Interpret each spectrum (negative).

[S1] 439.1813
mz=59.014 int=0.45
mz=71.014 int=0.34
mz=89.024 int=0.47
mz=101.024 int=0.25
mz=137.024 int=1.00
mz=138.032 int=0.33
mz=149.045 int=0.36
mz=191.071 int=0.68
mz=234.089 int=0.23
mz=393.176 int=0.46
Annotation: Ion formula C18H31O12-; adduct and structure open.
Fragment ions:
- 59.014 C2H3O2-
- 71.014 C3H3O2-
- 89.024 C3H5O3-
- 101.024 C4H5O3-
- 137.024 C7H5O3-
- 138.032 C7H6O3-•
- 149.045 C5H9O5-
- 191.071 C11H11O3-
- 234.089 C13H14O4-•
- 393.176 C17H29O10- (CH2O2 lost)

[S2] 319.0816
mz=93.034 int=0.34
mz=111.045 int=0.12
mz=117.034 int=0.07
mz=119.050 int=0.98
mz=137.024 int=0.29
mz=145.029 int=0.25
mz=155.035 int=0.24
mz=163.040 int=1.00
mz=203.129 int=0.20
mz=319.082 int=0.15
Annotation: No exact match. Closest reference: Dattelic acid, O=C(C=Cc1ccc(O)c(O)c1)OC1CC(C(=O)O)=CC(O)C1O ([M-H]- 335.0772), shifted by -15.9949 (-O). That gives C16H16O7 ([M-H]-). Most simply one oxygen fewer (a deoxy form), position undetermined. The link is tentative.
Fragment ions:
- 93.034 C6H5O-
- 111.045 C6H7O2-
- 117.034 C8H5O-
- 119.050 C8H7O-
- 137.024 C7H5O3-
- 145.029 C9H5O2-
- 155.035 C7H7O4-
- 163.040 C9H7O3-
- 319.082 C16H15O7- precursor

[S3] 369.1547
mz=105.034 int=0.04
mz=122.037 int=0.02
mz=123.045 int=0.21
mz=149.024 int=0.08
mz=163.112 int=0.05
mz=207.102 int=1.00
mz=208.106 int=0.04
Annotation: Ion C18H25O8-, likely [M-H]- of C18H26O8; structure open. Class: Organooxygen compounds.
Fragment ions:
- 123.045 C7H7O2-
- 149.024 C8H5O3-
- 163.112 C11H15O-
- 207.102 C12H15O3-

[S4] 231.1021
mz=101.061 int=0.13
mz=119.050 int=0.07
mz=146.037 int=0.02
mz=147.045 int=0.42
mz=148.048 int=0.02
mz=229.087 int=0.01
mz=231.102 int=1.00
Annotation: Ion formula C14H15O3-; adduct and structure open.
Fragment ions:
- 101.061 C5H9O2-
- 119.050 C8H7O-
- 147.045 C9H7O2- (C5H8O lost)
- 231.102 C14H15O3- precursor

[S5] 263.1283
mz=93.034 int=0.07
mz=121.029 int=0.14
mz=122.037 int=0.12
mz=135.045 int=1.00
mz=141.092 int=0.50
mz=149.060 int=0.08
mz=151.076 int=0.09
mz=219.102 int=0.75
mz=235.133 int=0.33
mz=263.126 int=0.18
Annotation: Ion C15H19O4-, likely [M-H]- of C15H20O4; structure open.
Fragment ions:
- 93.034 C6H5O-
- 121.029 C7H5O2-
- 122.037 C7H6O2-•
- 135.045 C8H7O2-
- 141.092 C8H13O2-
- 149.060 C9H9O2-
- 151.076 C9H11O2-
- 219.102 C13H15O3- (C2H4O lost)
- 235.133 C14H19O3- (CO lost)
- 263.126 C15H19O4- precursor

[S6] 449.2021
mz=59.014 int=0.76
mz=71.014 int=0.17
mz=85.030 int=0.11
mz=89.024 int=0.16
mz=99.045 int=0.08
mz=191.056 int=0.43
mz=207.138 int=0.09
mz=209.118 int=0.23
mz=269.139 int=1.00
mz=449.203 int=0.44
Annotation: Ion formula C20H33O11-; adduct and structure open.
Fragment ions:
- 59.014 C2H3O2-
- 71.014 C3H3O2-
- 85.030 C4H5O2-
- 89.024 C3H5O3-
- 99.045 C5H7O2-
- 191.056 C7H11O6-
- 207.138 C13H19O2-
- 209.118 C12H17O3-
- 269.139 C14H21O5-
- 449.203 C20H33O11- precursor

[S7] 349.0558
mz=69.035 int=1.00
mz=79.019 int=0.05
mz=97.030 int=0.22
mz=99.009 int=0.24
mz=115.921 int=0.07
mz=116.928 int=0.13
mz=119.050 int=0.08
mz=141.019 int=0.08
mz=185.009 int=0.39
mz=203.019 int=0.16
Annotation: Ion C16H13O9-, likely [M-H]- of C16H14O9; structure open.
Fragment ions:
- 69.035 C4H5O-
- 79.019 C5H3O-
- 97.030 C5H5O2-
- 99.009 C4H3O3-
- 119.050 C8H7O-
- 141.019 C6H5O4-
- 185.009 C7H5O6-
- 203.019 C7H7O7-

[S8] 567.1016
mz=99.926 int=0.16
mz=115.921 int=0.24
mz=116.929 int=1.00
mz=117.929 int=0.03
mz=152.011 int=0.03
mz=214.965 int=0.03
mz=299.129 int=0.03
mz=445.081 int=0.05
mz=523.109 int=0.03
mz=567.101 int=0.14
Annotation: Unknown.

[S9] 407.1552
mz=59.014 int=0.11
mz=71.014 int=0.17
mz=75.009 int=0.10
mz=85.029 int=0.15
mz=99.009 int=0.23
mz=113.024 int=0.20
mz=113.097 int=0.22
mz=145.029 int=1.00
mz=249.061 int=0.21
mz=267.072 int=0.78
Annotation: Ion formula probably C17H27O11-.
Fragment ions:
- 59.014 C2H3O2-
- 71.014 C3H3O2-
- 75.009 C2H3O3-
- 85.029 C4H5O2-
- 99.009 C4H3O3-
- 113.024 C5H5O3-
- 113.097 C7H13O-
- 145.029 C9H5O2-
- 249.061 C9H13O8-
- 267.072 C9H15O9-

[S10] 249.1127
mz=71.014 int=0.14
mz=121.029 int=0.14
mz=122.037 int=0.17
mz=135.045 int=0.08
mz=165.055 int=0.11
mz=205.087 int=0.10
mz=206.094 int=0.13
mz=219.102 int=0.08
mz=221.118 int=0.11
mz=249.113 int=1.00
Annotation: Ion formula C14H17O4-; adduct and structure open.
Fragment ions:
- 71.014 C3H3O2-
- 121.029 C7H5O2-
- 122.037 C7H6O2-•
- 135.045 C8H7O2-
- 165.055 C9H9O3- (C5H8O lost)
- 205.087 C12H13O3- (C2H4O lost)
- 206.094 C12H14O3-•
- 219.102 C13H15O3- (CH2O lost)
- 221.118 C13H17O3- (CO lost)
- 249.113 C14H17O4- precursor

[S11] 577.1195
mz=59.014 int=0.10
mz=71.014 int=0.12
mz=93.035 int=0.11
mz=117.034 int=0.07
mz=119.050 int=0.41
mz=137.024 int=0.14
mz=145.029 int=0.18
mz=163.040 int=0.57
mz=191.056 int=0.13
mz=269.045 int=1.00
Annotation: Level 4: C26H26O15 | [M-H]-.
Fragment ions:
- 59.014 C2H3O2-
- 71.014 C3H3O2-
- 93.035 C6H5O-
- 117.034 C8H5O-
- 119.050 C8H7O-
- 137.024 C7H5O3-
- 145.029 C9H5O2-
- 163.040 C9H7O3-
- 191.056 C7H11O6-
- 269.045 C15H9O5-

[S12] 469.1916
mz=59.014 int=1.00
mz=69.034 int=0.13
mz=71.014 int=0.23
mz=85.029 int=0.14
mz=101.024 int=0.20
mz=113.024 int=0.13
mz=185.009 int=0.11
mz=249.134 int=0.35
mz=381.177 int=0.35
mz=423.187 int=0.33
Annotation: Ion formula C19H33O13-; adduct and structure open. Class: Fatty Acyls.
Fragment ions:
- 59.014 C2H3O2-
- 69.034 C4H5O-
- 71.014 C3H3O2-
- 85.029 C4H5O2-
- 101.024 C4H5O3-
- 113.024 C5H5O3-
- 185.009 C7H5O6-
- 249.134 C11H21O6-
- 381.177 C16H29O10- (C3H4O3 lost)
- 423.187 C18H31O11- (CH2O2 lost)

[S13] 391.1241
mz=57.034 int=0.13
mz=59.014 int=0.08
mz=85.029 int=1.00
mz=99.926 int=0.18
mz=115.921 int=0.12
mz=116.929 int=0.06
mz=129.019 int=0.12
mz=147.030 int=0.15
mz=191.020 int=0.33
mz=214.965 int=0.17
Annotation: Ion C16H23O11-, likely [M-H]- of C16H24O11; structure open.
Fragment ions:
- 57.034 C3H5O-
- 59.014 C2H3O2-
- 85.029 C4H5O2-
- 129.019 C5H5O4-
- 147.030 C5H7O5-
- 191.020 C6H7O7-

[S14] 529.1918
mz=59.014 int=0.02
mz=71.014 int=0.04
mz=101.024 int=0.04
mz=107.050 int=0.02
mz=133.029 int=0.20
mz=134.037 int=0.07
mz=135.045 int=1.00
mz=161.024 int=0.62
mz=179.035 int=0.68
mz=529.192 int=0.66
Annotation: Ion C24H33O13-, likely [M-H]- of C24H34O13; structure open.
Fragment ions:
- 71.014 C3H3O2-
- 101.024 C4H5O3-
- 133.029 C8H5O2-
- 135.045 C8H7O2-
- 161.024 C9H5O3-
- 179.035 C9H7O4-
- 529.192 C24H33O13- precursor
Candidates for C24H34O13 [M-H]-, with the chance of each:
- CCC(C)OC1OC(COC2OCC(O)(COC(=O)C=Cc3ccc(O)c(O)c3)C2O)C(O)C(O)C1O: 0.10
- not listed: 0.90

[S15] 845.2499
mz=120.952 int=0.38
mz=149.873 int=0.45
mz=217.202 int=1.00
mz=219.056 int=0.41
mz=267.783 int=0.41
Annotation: Unassigned.

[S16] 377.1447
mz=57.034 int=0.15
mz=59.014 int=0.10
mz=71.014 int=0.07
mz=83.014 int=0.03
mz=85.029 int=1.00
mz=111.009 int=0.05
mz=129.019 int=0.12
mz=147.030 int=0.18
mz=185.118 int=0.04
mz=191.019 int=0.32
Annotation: Ion C16H25O10-, likely [M-H]- of C16H26O10; structure open.
Fragment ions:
- 57.034 C3H5O-
- 59.014 C2H3O2-
- 71.014 C3H3O2-
- 85.029 C4H5O2-
- 111.009 C5H3O3-
- 129.019 C5H5O4-
- 147.030 C5H7O5-
- 191.019 C6H7O7-

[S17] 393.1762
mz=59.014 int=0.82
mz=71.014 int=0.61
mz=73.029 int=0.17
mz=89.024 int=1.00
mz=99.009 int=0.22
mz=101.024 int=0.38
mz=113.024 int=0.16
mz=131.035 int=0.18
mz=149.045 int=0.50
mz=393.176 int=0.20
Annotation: Ion formula C17H29O10-; adduct and structure open. Class: Fatty Acyls.
Fragment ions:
- 59.014 C2H3O2-
- 71.014 C3H3O2-
- 73.029 C3H5O2-
- 89.024 C3H5O3-
- 99.009 C4H3O3-
- 101.024 C4H5O3-
- 113.024 C5H5O3-
- 131.035 C5H7O4-
- 149.045 C5H9O5-
- 393.176 C17H29O10- precursor

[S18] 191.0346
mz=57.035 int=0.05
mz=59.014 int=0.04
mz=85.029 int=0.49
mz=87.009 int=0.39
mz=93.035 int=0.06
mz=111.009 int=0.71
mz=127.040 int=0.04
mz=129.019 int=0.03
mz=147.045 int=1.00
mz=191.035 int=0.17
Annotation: Ion formula C10H7O4-; adduct and structure open.
Fragment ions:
- 87.009 C3H3O3-
- 93.035 C6H5O- (C4H2O3 lost)
- 111.009 C5H3O3- (C5H4O lost)
- 147.045 C9H7O2- (CO2 lost)
- 191.035 C10H7O4- precursor

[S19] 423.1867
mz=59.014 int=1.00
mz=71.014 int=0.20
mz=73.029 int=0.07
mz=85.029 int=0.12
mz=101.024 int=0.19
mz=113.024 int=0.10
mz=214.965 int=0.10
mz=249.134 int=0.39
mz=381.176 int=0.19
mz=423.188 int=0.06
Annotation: Ion formula C18H31O11-; adduct and structure open.
Fragment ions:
- 59.014 C2H3O2-
- 71.014 C3H3O2-
- 73.029 C3H5O2-
- 85.029 C4H5O2-
- 101.024 C4H5O3-
- 113.024 C5H5O3-
- 249.134 C11H21O6-
- 381.176 C16H29O10- (C2H2O lost)
- 423.188 C18H31O11- precursor

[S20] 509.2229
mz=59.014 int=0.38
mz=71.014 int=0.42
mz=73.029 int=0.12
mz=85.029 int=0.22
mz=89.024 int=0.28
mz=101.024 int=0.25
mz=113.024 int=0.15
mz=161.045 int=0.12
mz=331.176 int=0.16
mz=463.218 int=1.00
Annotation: Ion formula C22H37O13-; adduct and structure open. Class: Prenol lipids.
Fragment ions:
- 59.014 C2H3O2-
- 71.014 C3H3O2-
- 73.029 C3H5O2-
- 85.029 C4H5O2-
- 89.024 C3H5O3-
- 101.024 C4H5O3-
- 113.024 C5H5O3-
- 161.045 C6H9O5-
- 331.176 C16H27O7-
- 463.218 C21H35O11- (CH2O2 lost)

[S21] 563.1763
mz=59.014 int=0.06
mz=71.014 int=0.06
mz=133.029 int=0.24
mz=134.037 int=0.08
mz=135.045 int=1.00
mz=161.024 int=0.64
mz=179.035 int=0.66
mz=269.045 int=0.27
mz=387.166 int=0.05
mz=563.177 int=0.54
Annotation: Ion formula C27H31O13-; adduct and structure open.
Fragment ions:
- 59.014 C2H3O2-
- 71.014 C3H3O2-
- 133.029 C8H5O2-
- 135.045 C8H7O2-
- 161.024 C9H5O3-
- 179.035 C9H7O4-
- 269.045 C15H9O5-
- 563.177 C27H31O13- precursor

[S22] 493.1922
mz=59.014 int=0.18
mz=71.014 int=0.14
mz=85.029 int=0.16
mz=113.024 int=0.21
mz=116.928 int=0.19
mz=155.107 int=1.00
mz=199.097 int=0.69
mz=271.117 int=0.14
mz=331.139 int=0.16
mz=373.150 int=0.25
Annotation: Ion C21H33O13-, likely [M-H]- of C21H34O13; structure open.
Fragment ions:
- 59.014 C2H3O2-
- 71.014 C3H3O2-
- 85.029 C4H5O2-
- 113.024 C5H5O3-
- 155.107 C9H15O2-
- 199.097 C10H15O4-
- 271.117 C13H19O6-
- 331.139 C15H23O8-
- 373.150 C17H25O9-

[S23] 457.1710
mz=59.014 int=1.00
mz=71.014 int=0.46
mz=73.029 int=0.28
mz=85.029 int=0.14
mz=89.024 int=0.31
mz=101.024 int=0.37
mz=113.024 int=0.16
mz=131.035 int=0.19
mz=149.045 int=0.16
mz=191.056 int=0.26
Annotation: Ion C21H29O11-, likely [M-H]- of C21H30O11; structure open.
Fragment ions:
- 59.014 C2H3O2-
- 71.014 C3H3O2-
- 73.029 C3H5O2-
- 85.029 C4H5O2-
- 89.024 C3H5O3-
- 101.024 C4H5O3-
- 113.024 C5H5O3-
- 131.035 C5H7O4-
- 149.045 C5H9O5-
- 191.056 C7H11O6-

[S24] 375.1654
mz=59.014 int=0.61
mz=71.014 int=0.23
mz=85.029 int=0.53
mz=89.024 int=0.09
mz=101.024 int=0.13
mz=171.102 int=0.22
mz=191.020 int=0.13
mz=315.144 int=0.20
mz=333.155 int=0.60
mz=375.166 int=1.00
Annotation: Ion formula C17H27O9-; adduct and structure open.
Fragment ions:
- 59.014 C2H3O2-
- 71.014 C3H3O2-
- 85.029 C4H5O2-
- 89.024 C3H5O3-
- 101.024 C4H5O3-
- 171.102 C9H15O3-
- 191.020 C6H7O7-
- 315.144 C15H23O7- (C2H4O2 lost)
- 333.155 C15H25O8- (C2H2O lost)
- 375.166 C17H27O9- precursor

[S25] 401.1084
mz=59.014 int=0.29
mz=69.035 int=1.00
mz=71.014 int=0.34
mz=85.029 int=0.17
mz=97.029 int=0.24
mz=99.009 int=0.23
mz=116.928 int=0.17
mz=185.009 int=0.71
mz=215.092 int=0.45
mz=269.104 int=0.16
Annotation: Ion formula C17H21O11-; adduct and structure open.
Fragment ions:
- 59.014 C2H3O2-
- 69.035 C4H5O-
- 71.014 C3H3O2-
- 85.029 C4H5O2-
- 97.029 C5H5O2-
- 99.009 C4H3O3-
- 185.009 C7H5O6-
- 215.092 C10H15O5-

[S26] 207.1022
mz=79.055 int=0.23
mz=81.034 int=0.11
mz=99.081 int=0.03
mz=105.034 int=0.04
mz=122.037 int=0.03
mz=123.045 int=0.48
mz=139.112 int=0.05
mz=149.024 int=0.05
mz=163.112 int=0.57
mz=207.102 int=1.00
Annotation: Ion formula C12H15O3-; adduct and structure open.
Fragment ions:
- 79.055 C6H7-
- 81.034 C5H5O-
- 99.081 C6H11O-
- 105.034 C7H5O-
- 123.045 C7H7O2- (C5H8O lost)
- 149.024 C8H5O3- (C4H10 lost)
- 163.112 C11H15O- (CO2 lost)
- 207.102 C12H15O3- precursor

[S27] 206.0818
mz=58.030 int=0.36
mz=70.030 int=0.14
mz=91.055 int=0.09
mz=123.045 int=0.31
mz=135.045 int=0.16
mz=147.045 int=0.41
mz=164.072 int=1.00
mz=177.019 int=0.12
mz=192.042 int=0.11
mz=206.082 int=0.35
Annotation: Tentative: N-acetylphenylalanine (C11H13NO3, [M-H]-), CC(=O)NC(Cc1ccccc1)C(=O)O, or a close isomer. Compound class: Organic acids and derivatives > Carboxylic acids and derivatives.
Fragment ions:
- 58.030 C2H4NO-
- 70.030 C3H4NO-
- 91.055 C7H7-
- 147.045 C9H7O2- (C2H5NO lost)
- 164.072 C9H10NO2- (C2H2O lost)
- 206.082 C11H12NO3- precursor

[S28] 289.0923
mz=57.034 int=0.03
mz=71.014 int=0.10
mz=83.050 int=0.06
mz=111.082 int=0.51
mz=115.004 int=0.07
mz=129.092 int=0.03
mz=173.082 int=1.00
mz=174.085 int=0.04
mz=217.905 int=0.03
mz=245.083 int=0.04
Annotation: Ion formula C12H17O8-; adduct and structure open. Class: Hydroxy acids and derivatives.
Fragment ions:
- 71.014 C3H3O2-
- 83.050 C5H7O-
- 111.082 C7H11O-
- 115.004 C4H3O4-
- 173.082 C8H13O4-

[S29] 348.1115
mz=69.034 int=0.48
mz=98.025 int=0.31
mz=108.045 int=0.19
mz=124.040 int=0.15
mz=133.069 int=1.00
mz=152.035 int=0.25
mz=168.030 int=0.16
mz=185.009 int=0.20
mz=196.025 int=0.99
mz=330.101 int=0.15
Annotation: Best formula C14H23NO7S as [M-H]-; not identified further.
Fragment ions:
- 69.034 C4H5O-
- 98.025 C4H4NO2-
- 108.045 C6H6NO-
- 124.040 C6H6NO2-
- 133.069 C6H13OS-
- 152.035 C7H6NO3-
- 168.030 C7H6NO4-
- 185.009 C7H5O6-
- 196.025 C8H6NO5-
- 330.101 C14H20NO6S- (H2O lost)

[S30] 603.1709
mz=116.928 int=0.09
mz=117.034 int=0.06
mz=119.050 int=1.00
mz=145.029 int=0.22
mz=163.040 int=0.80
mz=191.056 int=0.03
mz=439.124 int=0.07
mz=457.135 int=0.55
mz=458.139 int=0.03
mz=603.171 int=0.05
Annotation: Level 3: related to the [M-H]- ion of 2-({6-O-[(2E)-3-(4-Hydroxyphenyl)-2-propenoyl]-beta-D-glucopyranosyl}oxy)-3-phenylacrylic acid, O=C(C=Cc1ccc(O)cc1)OCC1OC(OC(=Cc2ccccc2)C(=O)O)C(O)C(O)C1O, with +C5H8O4 (+132.0423 Da). Likely C29H32O14, observed as [M-H]-. The formula is firmer than the structure.
Fragment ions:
- 117.034 C8H5O-
- 119.050 C8H7O-
- 145.029 C9H5O2-
- 163.040 C9H7O3-
- 439.124 C20H23O11-
- 457.135 C20H25O12-
- 603.171 C29H31O14- precursor
